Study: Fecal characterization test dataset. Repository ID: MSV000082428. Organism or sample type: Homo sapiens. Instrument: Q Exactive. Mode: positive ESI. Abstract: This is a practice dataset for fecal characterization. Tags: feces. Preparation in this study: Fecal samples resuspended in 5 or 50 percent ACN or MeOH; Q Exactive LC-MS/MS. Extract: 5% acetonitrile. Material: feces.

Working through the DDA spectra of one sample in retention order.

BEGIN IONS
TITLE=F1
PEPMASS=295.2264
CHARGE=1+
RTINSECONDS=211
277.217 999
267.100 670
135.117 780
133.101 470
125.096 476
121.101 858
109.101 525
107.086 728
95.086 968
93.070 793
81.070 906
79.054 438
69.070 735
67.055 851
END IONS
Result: Composition C18H31O3+; not identified further. Confidence 1.00.
Assigned peaks: m/z 277.217 C18H29O2+ (loss of H2O); m/z 135.117 C10H15+; m/z 133.101 C10H13+; m/z 125.096 C8H13O+; m/z 121.101 C9H13+; m/z 109.101 C8H13+; m/z 107.086 C8H11+; m/z 95.086 C7H11+; m/z 93.070 C7H9+; m/z 81.070 C6H9+; m/z 79.054 C6H7+; m/z 69.070 C5H9+; m/z 67.055 C5H7+

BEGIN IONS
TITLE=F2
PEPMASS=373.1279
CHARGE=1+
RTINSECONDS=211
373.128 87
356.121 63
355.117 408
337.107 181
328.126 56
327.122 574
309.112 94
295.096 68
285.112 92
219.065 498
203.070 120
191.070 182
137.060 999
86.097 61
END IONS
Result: Composition C20H21O7+; not identified further. Confidence 1.00.
Assigned peaks: m/z 373.128 C20H21O7+ (precursor); m/z 355.117 C20H19O6+ (loss of H2O); m/z 337.107 C20H17O5+ (loss of 2 H2O); m/z 327.122 C19H19O5+ (loss of CH2O2); m/z 309.112 C19H17O4+ (loss of CH2O2 + H2O); m/z 295.096 C18H15O4+ (loss of C2H6O3); m/z 285.112 C17H17O4+ (loss of C3H4O3); m/z 219.065 C12H11O4+; m/z 203.070 C12H11O3+; m/z 191.070 C11H11O3+; m/z 137.060 C8H9O2+

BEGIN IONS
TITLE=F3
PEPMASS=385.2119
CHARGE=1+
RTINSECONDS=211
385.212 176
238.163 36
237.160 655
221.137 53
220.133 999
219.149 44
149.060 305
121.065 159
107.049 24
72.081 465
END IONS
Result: Composition C22H29N2O4+; not identified further. Confidence 0.98.
Assigned peaks: m/z 385.212 C22H29N2O4+ (precursor); m/z 237.160 C13H21N2O2+; m/z 220.133 C13H18NO2+; m/z 219.149 C13H19N2O+; m/z 149.060 C9H9O2+; m/z 121.065 C8H9O+; m/z 72.081 C4H10N+

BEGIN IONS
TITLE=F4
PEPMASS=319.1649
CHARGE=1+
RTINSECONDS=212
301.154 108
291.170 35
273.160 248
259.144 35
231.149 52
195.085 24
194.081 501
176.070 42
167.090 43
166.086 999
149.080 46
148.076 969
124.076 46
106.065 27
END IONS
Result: Composition C17H23N2O4+; not identified further. Confidence 1.00.
Assigned peaks: m/z 301.154 C17H21N2O3+ (loss of H2O); m/z 273.160 C16H21N2O2+ (loss of CH2O2); m/z 231.149 C14H19N2O+ (loss of C3H4O3); m/z 194.081 C10H12NO3+; m/z 176.070 C10H10NO2+; m/z 166.086 C9H12NO2+; m/z 148.076 C9H10NO+; m/z 124.076 C7H10NO+

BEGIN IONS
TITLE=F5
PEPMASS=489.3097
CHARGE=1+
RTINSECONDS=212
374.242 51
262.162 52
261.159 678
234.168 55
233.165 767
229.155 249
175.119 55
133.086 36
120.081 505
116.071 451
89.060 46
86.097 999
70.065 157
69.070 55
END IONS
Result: Likely formula C26H40N4O5 ([M+H]+, ion C26H41N4O5+). Class: Polypeptides. Confidence 0.99.
Assigned peaks: m/z 374.242 C21H32N3O3+; m/z 261.159 C15H21N2O2+; m/z 233.165 C14H21N2O+; m/z 229.155 C11H21N2O3+; m/z 175.119 C6H15N4O2+; m/z 120.081 C8H10N+; m/z 116.071 C5H10NO2+; m/z 86.097 C5H12N+; m/z 70.065 C4H8N+; m/z 69.070 C5H9+
Candidates for C26H40N4O5 [M+H]+, with the chance of each: 0.09 CCC(C)C(N)C(=O)NC(Cc1ccccc1)C(=O)NC(C(=O)N1CCCC1C(=O)O)C(C)CC (in silico); 0.03 CCC(C)C(N)C(=O)NC(Cc1ccccc1)C(=O)NC(CC(C)C)C(=O)N1CCCC1C(=O)O (in silico); 0.03 CCC(C)C(NC(=O)C(Cc1ccccc1)NC(=O)C(N)CC(C)C)C(=O)N1CCCC1C(=O)O (in silico); 0.85 other

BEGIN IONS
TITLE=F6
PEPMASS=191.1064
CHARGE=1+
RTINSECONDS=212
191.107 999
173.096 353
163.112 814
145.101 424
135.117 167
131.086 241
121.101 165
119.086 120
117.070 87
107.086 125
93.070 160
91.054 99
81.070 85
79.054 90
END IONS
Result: Composition C12H15O2+; not identified further. Confidence 1.00.
Assigned peaks: m/z 191.107 C12H15O2+ (precursor); m/z 173.096 C12H13O+ (loss of H2O); m/z 163.112 C11H15O+ (loss of CO); m/z 145.101 C11H13+ (loss of CH2O2); m/z 135.117 C10H15+ (loss of C2O2); m/z 131.086 C10H11+ (loss of C2H4O2); m/z 121.101 C9H13+ (loss of C3H2O2); m/z 119.086 C9H11+ (loss of C3H4O2); m/z 117.070 C9H9+ (loss of C3H6O2); m/z 107.086 C8H11+ (loss of C4H4O2); m/z 93.070 C7H9+ (loss of C5H6O2); m/z 91.054 C7H7+; m/z 81.070 C6H9+; m/z 79.054 C6H7+

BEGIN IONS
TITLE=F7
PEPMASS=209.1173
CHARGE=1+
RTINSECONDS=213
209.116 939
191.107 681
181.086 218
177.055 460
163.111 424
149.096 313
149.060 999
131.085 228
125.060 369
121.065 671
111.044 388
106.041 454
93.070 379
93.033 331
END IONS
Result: Composition C12H17O3+; not identified further. Confidence 0.99.
Assigned peaks: m/z 209.116 C12H17O3+ (precursor); m/z 191.107 C12H15O2+ (loss of H2O); m/z 181.086 C10H13O3+ (loss of C2H4); m/z 163.111 C11H15O+ (loss of CH2O2); m/z 149.096 C10H13O+ (loss of C2H4O2); m/z 149.060 C9H9O2+ (loss of C3H8O); m/z 131.085 C10H11+ (loss of C2H6O3); m/z 125.060 C7H9O2+ (loss of C5H8O); m/z 121.065 C8H9O+ (loss of C4H8O2); m/z 111.044 C6H7O2+ (loss of C6H10O); m/z 106.041 C7H6O+•; m/z 93.070 C7H9+; m/z 93.033 C6H5O+

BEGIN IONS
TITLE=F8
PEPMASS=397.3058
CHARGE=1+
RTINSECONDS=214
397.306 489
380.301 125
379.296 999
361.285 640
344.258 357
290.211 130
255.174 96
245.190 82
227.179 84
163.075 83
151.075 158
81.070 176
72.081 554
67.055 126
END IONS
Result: Likely formula C22H40N2O4 ([M+H]+, ion C22H41N2O4+). Confidence 0.96.
Assigned peaks: m/z 397.306 C22H41N2O4+ (precursor); m/z 379.296 C22H39N2O3+ (loss of H2O); m/z 361.285 C22H37N2O2+ (loss of 2 H2O); m/z 344.258 C22H34NO2+ (loss of 2 H2O + NH3); m/z 163.075 C10H11O2+; m/z 151.075 C9H11O2+; m/z 81.070 C6H9+; m/z 72.081 C4H10N+; m/z 67.055 C5H7+

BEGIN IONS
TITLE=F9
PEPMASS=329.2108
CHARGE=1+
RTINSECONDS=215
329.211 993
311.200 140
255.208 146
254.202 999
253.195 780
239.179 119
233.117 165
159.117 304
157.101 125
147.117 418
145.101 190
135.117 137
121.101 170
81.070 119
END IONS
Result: Composition C21H29O3+; not identified further. Class: Steroids and steroid derivatives. Confidence 1.00.
Assigned peaks: m/z 329.211 C21H29O3+ (precursor); m/z 311.200 C21H27O2+ (loss of H2O); m/z 254.202 C19H26+•; m/z 253.195 C19H25+ (loss of C2H4O3); m/z 239.179 C18H23+ (loss of C3H6O3); m/z 233.117 C14H17O3+ (loss of C7H12); m/z 159.117 C12H15+; m/z 157.101 C12H13+; m/z 147.117 C11H15+; m/z 145.101 C11H13+; m/z 135.117 C10H15+; m/z 121.101 C9H13+; m/z 81.070 C6H9+

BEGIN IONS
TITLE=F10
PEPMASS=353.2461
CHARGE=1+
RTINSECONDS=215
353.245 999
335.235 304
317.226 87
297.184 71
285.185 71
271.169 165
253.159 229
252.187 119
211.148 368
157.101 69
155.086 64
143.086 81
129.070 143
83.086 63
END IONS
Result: Composition C24H33O2+; not identified further. Class: Steroids and steroid derivatives. Confidence 0.94.
Assigned peaks: m/z 353.245 C24H33O2+ (precursor); m/z 317.226 C24H29+ (loss of 2 H2O); m/z 297.184 C20H25O2+ (loss of C4H8); m/z 285.185 C19H25O2+ (loss of C5H8); m/z 271.169 C18H23O2+ (loss of C6H10); m/z 253.159 C18H21O+; m/z 252.187 C19H24+•; m/z 211.148 C16H19+; m/z 157.101 C12H13+; m/z 155.086 C12H11+; m/z 143.086 C11H11+; m/z 129.070 C10H9+; m/z 83.086 C6H11+

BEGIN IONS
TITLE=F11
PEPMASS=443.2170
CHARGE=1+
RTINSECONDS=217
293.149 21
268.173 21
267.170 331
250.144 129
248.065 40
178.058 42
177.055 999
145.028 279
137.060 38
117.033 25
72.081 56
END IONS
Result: Level 3: related to the [M+H]+ ion of Diferuloyl putrescine, COc1cc(C=CC(=O)NCCCCNC(=O)C=Cc2ccc(O)c(OC)c2)ccc1O, with +H2 (+2.0157 Da). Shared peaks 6, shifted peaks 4. So [M+H]+ of C24H30N2O6. Reads as two more hydrogens (a reduced form). The scaffold is a hypothesis.
Assigned peaks: m/z 293.149 C15H21N2O4+; m/z 267.170 C14H23N2O3+; m/z 250.144 C14H20NO3+; m/z 177.055 C10H9O3+; m/z 145.028 C9H5O2+; m/z 117.033 C8H5O+

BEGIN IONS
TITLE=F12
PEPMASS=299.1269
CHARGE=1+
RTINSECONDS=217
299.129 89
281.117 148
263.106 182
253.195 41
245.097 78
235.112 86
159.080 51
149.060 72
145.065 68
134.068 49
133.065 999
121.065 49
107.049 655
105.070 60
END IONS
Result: C18H18O4, seen as [M+H]+. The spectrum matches Enterolactone, c1(CC2C(=O)OCC2Cc2cccc(O)c2)cccc(O)c1 (MSI level 2). (Lignans, neolignans and related compounds / Furanoid lignans).
Assigned peaks: m/z 299.129 C18H19O4+ (precursor); m/z 281.117 C18H17O3+ (loss of H2O); m/z 263.106 C18H15O2+ (loss of 2 H2O); m/z 245.097 C18H13O+ (loss of 3 H2O); m/z 235.112 C17H15O+ (loss of CH2O2 + H2O); m/z 159.080 C11H11O+; m/z 149.060 C9H9O2+; m/z 145.065 C10H9O+; m/z 133.065 C9H9O+; m/z 121.065 C8H9O+; m/z 107.049 C7H7O+; m/z 105.070 C8H9+

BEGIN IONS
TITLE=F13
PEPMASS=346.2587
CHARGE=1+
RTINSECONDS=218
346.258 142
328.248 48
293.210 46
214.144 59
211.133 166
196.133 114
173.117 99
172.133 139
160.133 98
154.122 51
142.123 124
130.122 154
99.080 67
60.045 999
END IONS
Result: Best ion formula, uncertain: C18H36NO5+. This ion alone may not settle the call. Confidence 0.51.
Assigned peaks: m/z 346.258 C18H36NO5+ (precursor); m/z 328.248 C18H34NO4+ (loss of H2O); m/z 214.144 C11H20NO3+; m/z 173.117 C9H17O3+; m/z 172.133 C9H18NO2+; m/z 160.133 C8H18NO2+; m/z 154.122 C9H16NO+; m/z 142.123 C8H16NO+; m/z 130.122 C7H16NO+; m/z 99.080 C6H11O+; m/z 60.045 C2H6NO+

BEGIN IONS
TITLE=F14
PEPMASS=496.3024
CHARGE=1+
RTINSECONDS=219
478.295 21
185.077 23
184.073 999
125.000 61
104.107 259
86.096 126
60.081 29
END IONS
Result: [M+H]+ of PC 15:0, C23H46NO8P. Confidence 0.95.
Assigned peaks: m/z 184.073 C5H15NO4P+; m/z 125.000 C2H6O4P+; m/z 104.107 C5H14NO+; m/z 86.096 C5H12N+

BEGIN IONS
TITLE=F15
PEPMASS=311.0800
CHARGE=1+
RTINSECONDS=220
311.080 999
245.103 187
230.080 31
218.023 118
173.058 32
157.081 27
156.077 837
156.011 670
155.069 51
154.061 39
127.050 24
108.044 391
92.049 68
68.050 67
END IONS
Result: Sulfadimethoxine, C12H14N4O4S, [M+H]+, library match (level 2). SMILES COc1cc(NS(=O)(=O)c2ccc(N)cc2)nc(OC)n1 The isomer Sulfadoxine (COc1ncnc(NS(=O)(=O)c2ccc(N)cc2)c1OC) fits about as well. Compound class: Benzenoids / Benzene and substituted derivatives.
Assigned peaks: m/z 311.080 C12H15N4O4S+ (precursor); m/z 245.103 C12H13N4O2+ (loss of H2O2S); m/z 218.023 C6H8N3O4S+ (loss of C6H7N); m/z 156.077 C6H10N3O2+; m/z 156.011 C6H6NO2S+; m/z 154.061 C6H8N3O2+; m/z 127.050 C5H7N2O2+; m/z 108.044 C6H6NO+; m/z 92.049 C6H6N+

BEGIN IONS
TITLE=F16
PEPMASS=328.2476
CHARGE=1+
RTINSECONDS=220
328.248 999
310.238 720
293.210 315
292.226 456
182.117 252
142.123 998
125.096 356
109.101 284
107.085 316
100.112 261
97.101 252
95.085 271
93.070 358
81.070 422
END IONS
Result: Composition C18H34NO4+; not identified further. Confidence 0.98.
Assigned peaks: m/z 328.248 C18H34NO4+ (precursor); m/z 310.238 C18H32NO3+ (loss of H2O); m/z 293.210 C18H29O3+ (loss of H2O + NH3); m/z 292.226 C18H30NO2+ (loss of 2 H2O); m/z 182.117 C10H16NO2+; m/z 142.123 C8H16NO+; m/z 125.096 C8H13O+; m/z 109.101 C8H13+; m/z 107.085 C8H11+; m/z 100.112 C6H14N+; m/z 97.101 C7H13+; m/z 95.085 C7H11+; m/z 93.070 C7H9+; m/z 81.070 C6H9+

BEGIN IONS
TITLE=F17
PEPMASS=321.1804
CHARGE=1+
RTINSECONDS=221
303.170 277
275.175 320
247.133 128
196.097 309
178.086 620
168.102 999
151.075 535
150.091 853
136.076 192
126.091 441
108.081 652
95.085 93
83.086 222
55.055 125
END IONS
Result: Likely formula C17H24N2O4 ([M+H]+, ion C17H25N2O4+). Confidence 0.89.
Assigned peaks: m/z 303.170 C17H23N2O3+ (loss of H2O); m/z 275.175 C16H23N2O2+ (loss of CH2O2); m/z 247.133 C15H19O3+ (loss of C2H6N2O); m/z 196.097 C10H14NO3+; m/z 178.086 C10H12NO2+; m/z 168.102 C9H14NO2+; m/z 151.075 C9H11O2+; m/z 150.091 C9H12NO+; m/z 136.076 C8H10NO+; m/z 126.091 C7H12NO+; m/z 108.081 C7H10N+; m/z 95.085 C7H11+; m/z 83.086 C6H11+; m/z 55.055 C4H7+

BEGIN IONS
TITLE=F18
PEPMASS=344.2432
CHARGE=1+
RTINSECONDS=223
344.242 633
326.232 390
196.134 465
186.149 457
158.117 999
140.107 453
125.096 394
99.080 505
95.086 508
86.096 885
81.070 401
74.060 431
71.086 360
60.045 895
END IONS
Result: Best ion formula, uncertain: C18H34NO5+. Confidence 0.69.
Assigned peaks: m/z 344.242 C18H34NO5+ (precursor); m/z 326.232 C18H32NO4+ (loss of H2O); m/z 196.134 C11H18NO2+; m/z 186.149 C10H20NO2+; m/z 158.117 C8H16NO2+; m/z 140.107 C8H14NO+; m/z 125.096 C8H13O+; m/z 99.080 C6H11O+; m/z 95.086 C7H11+; m/z 86.096 C5H12N+; m/z 81.070 C6H9+; m/z 74.060 C3H8NO+; m/z 71.086 C5H11+; m/z 60.045 C2H6NO+

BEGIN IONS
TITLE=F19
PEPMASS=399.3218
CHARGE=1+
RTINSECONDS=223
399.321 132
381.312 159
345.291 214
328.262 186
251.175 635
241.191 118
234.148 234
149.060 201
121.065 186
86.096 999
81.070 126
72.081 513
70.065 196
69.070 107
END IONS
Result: Best ion formula, uncertain: C22H43N2O4+. This ion alone may not settle the call. Confidence 0.50.
Assigned peaks: m/z 399.321 C22H43N2O4+ (precursor); m/z 381.312 C22H41N2O3+ (loss of H2O); m/z 345.291 C22H37N2O+ (loss of 3 H2O); m/z 328.262 C22H34NO+ (loss of H9NO3); m/z 241.191 C13H25N2O2+; m/z 149.060 C9H9O2+; m/z 121.065 C8H9O+; m/z 86.096 C5H12N+; m/z 81.070 C6H9+; m/z 72.081 C4H10N+; m/z 70.065 C4H8N+; m/z 69.070 C5H9+

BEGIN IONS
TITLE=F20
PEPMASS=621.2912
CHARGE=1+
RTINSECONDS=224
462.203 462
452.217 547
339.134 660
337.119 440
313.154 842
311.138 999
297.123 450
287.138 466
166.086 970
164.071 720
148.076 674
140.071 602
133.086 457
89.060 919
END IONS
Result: Likely formula C33H40N4O8 ([M+H]+, ion C33H41N4O8+). Class: Tetrapyrroles and derivatives. Confidence 0.95.
Assigned peaks: m/z 462.203 C26H28N3O5+; m/z 452.217 C25H30N3O5+; m/z 339.134 C19H19N2O4+; m/z 337.119 C19H17N2O4+; m/z 313.154 C18H21N2O3+; m/z 311.138 C18H19N2O3+; m/z 297.123 C17H17N2O3+; m/z 287.138 C16H19N2O3+; m/z 166.086 C9H12NO2+; m/z 164.071 C9H10NO2+; m/z 148.076 C9H10NO+; m/z 140.071 C7H10NO2+

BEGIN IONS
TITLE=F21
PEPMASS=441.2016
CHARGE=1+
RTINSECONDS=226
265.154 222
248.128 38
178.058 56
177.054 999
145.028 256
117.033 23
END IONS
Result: [M+H]+ of Diferuloyl putrescine (C24H28N2O6); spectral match. COc1cc(C=CC(=O)NCCCCNC(=O)C=Cc2ccc(O)c(OC)c2)ccc1O. Belongs to Phenols.
Assigned peaks: m/z 265.154 C14H21N2O3+; m/z 248.128 C14H18NO3+; m/z 177.054 C10H9O3+ feruloyl acylium; m/z 145.028 C9H5O2+; m/z 117.033 C8H5O+

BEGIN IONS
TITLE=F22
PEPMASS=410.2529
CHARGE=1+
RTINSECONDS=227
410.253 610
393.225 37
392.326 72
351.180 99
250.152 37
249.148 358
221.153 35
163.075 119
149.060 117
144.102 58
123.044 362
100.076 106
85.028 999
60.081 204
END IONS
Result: Lipid: CAR 15:4;O2 (C22H35NO6, [M+H]+).
Assigned peaks: m/z 410.253 C22H36NO6+ (precursor); m/z 351.180 C19H27O6+ (loss of C3H9N); m/z 249.148 C15H21O3+; m/z 163.075 C10H11O2+; m/z 149.060 C9H9O2+; m/z 144.102 C7H14NO2+; m/z 123.044 C7H7O2+; m/z 100.076 C5H10NO+; m/z 85.028 C4H5O2+; m/z 60.081 C3H10N+

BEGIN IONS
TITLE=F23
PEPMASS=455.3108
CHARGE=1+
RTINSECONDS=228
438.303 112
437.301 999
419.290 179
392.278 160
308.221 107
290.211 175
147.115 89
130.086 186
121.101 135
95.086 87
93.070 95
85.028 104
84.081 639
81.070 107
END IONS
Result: Likely formula C24H42N2O6 ([M+H]+, ion C24H43N2O6+). Confidence 0.71.
Assigned peaks: m/z 437.301 C24H41N2O5+ (loss of H2O); m/z 419.290 C24H39N2O4+ (loss of 2 H2O); m/z 392.278 C23H38NO4+ (loss of CH5NO2); m/z 308.221 C18H30NO3+; m/z 290.211 C18H28NO2+; m/z 130.086 C6H12NO2+; m/z 121.101 C9H13+; m/z 95.086 C7H11+; m/z 93.070 C7H9+; m/z 85.028 C4H5O2+; m/z 84.081 C5H10N+; m/z 81.070 C6H9+

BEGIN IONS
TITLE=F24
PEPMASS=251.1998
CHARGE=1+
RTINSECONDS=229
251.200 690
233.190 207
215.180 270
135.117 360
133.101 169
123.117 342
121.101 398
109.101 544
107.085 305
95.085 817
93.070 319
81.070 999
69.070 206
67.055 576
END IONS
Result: Composition C16H27O2+; not identified further. Class: Fatty Acyls. Confidence 1.00.
Assigned peaks: m/z 251.200 C16H27O2+ (precursor); m/z 233.190 C16H25O+ (loss of H2O); m/z 215.180 C16H23+ (loss of 2 H2O); m/z 135.117 C10H15+; m/z 133.101 C10H13+; m/z 123.117 C9H15+; m/z 121.101 C9H13+; m/z 109.101 C8H13+; m/z 107.085 C8H11+; m/z 95.085 C7H11+; m/z 93.070 C7H9+; m/z 81.070 C6H9+; m/z 69.070 C5H9+; m/z 67.055 C5H7+

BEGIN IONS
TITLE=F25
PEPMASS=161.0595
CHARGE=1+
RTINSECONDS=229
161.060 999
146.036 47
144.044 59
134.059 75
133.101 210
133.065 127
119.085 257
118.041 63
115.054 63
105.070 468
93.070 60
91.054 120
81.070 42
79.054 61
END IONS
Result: Composition C10H9O2+; not identified further. Confidence 1.00.
Assigned peaks: m/z 161.060 C10H9O2+ (precursor); m/z 146.036 C9H6O2+•; m/z 133.065 C9H9O+ (loss of CO); m/z 118.041 C8H6O+•; m/z 115.054 C9H7+ (loss of CH2O2); m/z 105.070 C8H9+ (loss of C2O2); m/z 91.054 C7H7+ (loss of C3H2O2); m/z 79.054 C6H7+ (loss of C4H2O2)
Candidates, with the chance of each: 0.35 2-Methoxycinnamic acid, COc1ccccc1C=CC(=O)O as [M+H-H2O]+; 0.03 6-Methylcoumarin, Cc1ccc2oc(=O)ccc2c1 as [M+H]+; 0.62 other

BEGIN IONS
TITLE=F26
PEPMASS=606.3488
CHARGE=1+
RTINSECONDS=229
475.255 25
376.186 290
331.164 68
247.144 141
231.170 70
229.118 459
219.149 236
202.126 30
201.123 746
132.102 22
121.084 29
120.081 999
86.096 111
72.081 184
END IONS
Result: Likely formula C30H47N5O8 ([M+H]+, ion C30H48N5O8+). Class: Carboxylic acids and derivatives. Confidence 0.99.
Assigned peaks: m/z 376.186 C19H26N3O5+; m/z 247.144 C14H19N2O2+; m/z 231.170 C11H23N2O3+; m/z 229.118 C10H17N2O4+; m/z 219.149 C13H19N2O+; m/z 201.123 C9H17N2O3+; m/z 120.081 C8H10N+; m/z 86.096 C5H12N+; m/z 72.081 C4H10N+

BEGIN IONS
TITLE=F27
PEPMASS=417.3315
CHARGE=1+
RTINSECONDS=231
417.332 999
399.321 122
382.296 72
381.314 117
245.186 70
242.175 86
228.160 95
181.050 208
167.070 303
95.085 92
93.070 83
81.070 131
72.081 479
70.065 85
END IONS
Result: Composition C22H45N2O5+; not identified further. Confidence 0.99.
Assigned peaks: m/z 417.332 C22H45N2O5+ (precursor); m/z 399.321 C22H43N2O4+ (loss of H2O); m/z 382.296 C22H40NO4+ (loss of H2O + NH3); m/z 245.186 C12H25N2O3+; m/z 242.175 C13H24NO3+; m/z 228.160 C12H22NO3+; m/z 181.050 C9H9O4+; m/z 167.070 C9H11O3+; m/z 95.085 C7H11+; m/z 93.070 C7H9+; m/z 81.070 C6H9+; m/z 72.081 C4H10N+; m/z 70.065 C4H8N+

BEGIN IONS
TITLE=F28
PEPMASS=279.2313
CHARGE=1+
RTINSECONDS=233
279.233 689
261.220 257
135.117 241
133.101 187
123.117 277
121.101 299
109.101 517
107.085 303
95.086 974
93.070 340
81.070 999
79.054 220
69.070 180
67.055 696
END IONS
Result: [M+H]+ of FA 18:3, C18H30O2; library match, given at the level the spectrum supports. The chain is known only by its carbons and double bonds. Belongs to fatty acid.
Assigned peaks: m/z 279.233 C18H31O2+ (precursor); m/z 135.117 C10H15+; m/z 133.101 C10H13+; m/z 123.117 C9H15+; m/z 121.101 C9H13+; m/z 109.101 C8H13+; m/z 107.085 C8H11+; m/z 95.086 C7H11+; m/z 93.070 C7H9+; m/z 81.070 C6H9+; m/z 79.054 C6H7+; m/z 69.070 C5H9+; m/z 67.055 C5H7+

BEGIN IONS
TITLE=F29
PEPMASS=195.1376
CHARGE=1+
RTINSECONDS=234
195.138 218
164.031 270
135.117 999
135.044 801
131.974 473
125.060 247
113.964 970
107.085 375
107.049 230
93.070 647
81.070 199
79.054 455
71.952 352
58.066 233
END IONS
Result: Composition C12H19O2+; not identified further. May be an in-source fragment. Confidence 1.00.
Assigned peaks: m/z 195.138 C12H19O2+ (precursor); m/z 135.117 C10H15+ (loss of C2H4O2); m/z 125.060 C7H9O2+ (loss of C5H10); m/z 107.085 C8H11+ (loss of C4H8O2); m/z 107.049 C7H7O+ (loss of C5H12O); m/z 93.070 C7H9+; m/z 81.070 C6H9+; m/z 79.054 C6H7+

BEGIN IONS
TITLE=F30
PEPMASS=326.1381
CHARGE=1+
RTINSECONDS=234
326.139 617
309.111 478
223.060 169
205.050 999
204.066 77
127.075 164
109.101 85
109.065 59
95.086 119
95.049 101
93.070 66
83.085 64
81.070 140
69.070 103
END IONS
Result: Composition C19H20NO4+; not identified further. Confidence 0.99.
Assigned peaks: m/z 326.139 C19H20NO4+ (precursor); m/z 309.111 C19H17O4+ (loss of NH3); m/z 205.050 C11H9O4+; m/z 204.066 C11H10NO3+; m/z 127.075 C7H11O2+; m/z 109.101 C8H13+; m/z 109.065 C7H9O+; m/z 95.086 C7H11+; m/z 95.049 C6H7O+; m/z 93.070 C7H9+; m/z 83.085 C6H11+; m/z 81.070 C6H9+; m/z 69.070 C5H9+

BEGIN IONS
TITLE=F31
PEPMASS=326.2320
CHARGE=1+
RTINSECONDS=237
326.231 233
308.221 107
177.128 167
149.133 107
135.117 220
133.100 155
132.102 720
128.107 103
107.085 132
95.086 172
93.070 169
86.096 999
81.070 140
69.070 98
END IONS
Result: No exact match. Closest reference: JA-L-Ile, CCC=CCC1C(=O)CCC1CC(=O)NC(C(=O)O)C(C)CC ([M+H]+ 324.2169), shifted by +2.0157 (+H2). 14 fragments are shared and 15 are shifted. Formula C18H31NO4, [M+H]+. The link is tentative.
Assigned peaks: m/z 326.231 C18H32NO4+ (precursor); m/z 308.221 C18H30NO3+ (loss of H2O); m/z 177.128 C12H17O+; m/z 149.133 C11H17+; m/z 135.117 C10H15+; m/z 133.100 C10H13+; m/z 132.102 C6H14NO2+; m/z 128.107 C7H14NO+; m/z 107.085 C8H11+; m/z 95.086 C7H11+; m/z 93.070 C7H9+; m/z 86.096 C5H12N+; m/z 81.070 C6H9+; m/z 69.070 C5H9+

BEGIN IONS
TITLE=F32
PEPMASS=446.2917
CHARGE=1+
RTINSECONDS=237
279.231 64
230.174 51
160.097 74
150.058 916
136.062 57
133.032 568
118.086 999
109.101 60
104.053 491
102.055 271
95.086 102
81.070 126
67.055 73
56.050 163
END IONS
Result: Likely formula C23H43NO5S ([M+H]+, ion C23H44NO5S+). Class: Carboxylic acids and derivatives. Confidence 0.92.
Assigned peaks: m/z 279.231 C18H31O2+; m/z 230.174 C12H24NO3+; m/z 160.097 C7H14NO3+; m/z 150.058 C5H12NO2S+; m/z 133.032 C5H9O2S+; m/z 118.086 C5H12NO2+; m/z 109.101 C8H13+; m/z 104.053 C4H10NS+; m/z 102.055 C4H8NO2+; m/z 95.086 C7H11+; m/z 81.070 C6H9+; m/z 67.055 C5H7+; m/z 56.050 C3H6N+

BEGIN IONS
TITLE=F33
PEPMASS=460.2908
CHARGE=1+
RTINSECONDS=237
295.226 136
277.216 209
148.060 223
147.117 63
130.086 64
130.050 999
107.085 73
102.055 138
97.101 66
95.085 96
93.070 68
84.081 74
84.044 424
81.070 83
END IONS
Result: Likely formula C23H41NO8 ([M+H]+, ion C23H42NO8+). Class: Carboxylic acids and derivatives. Confidence 0.93.
Assigned peaks: m/z 295.226 C18H31O3+; m/z 277.216 C18H29O2+; m/z 148.060 C5H10NO4+; m/z 147.117 C11H15+; m/z 130.086 C6H12NO2+; m/z 130.050 C5H8NO3+; m/z 107.085 C8H11+; m/z 102.055 C4H8NO2+; m/z 97.101 C7H13+; m/z 95.085 C7H11+; m/z 93.070 C7H9+; m/z 84.081 C5H10N+; m/z 84.044 C4H6NO+; m/z 81.070 C6H9+
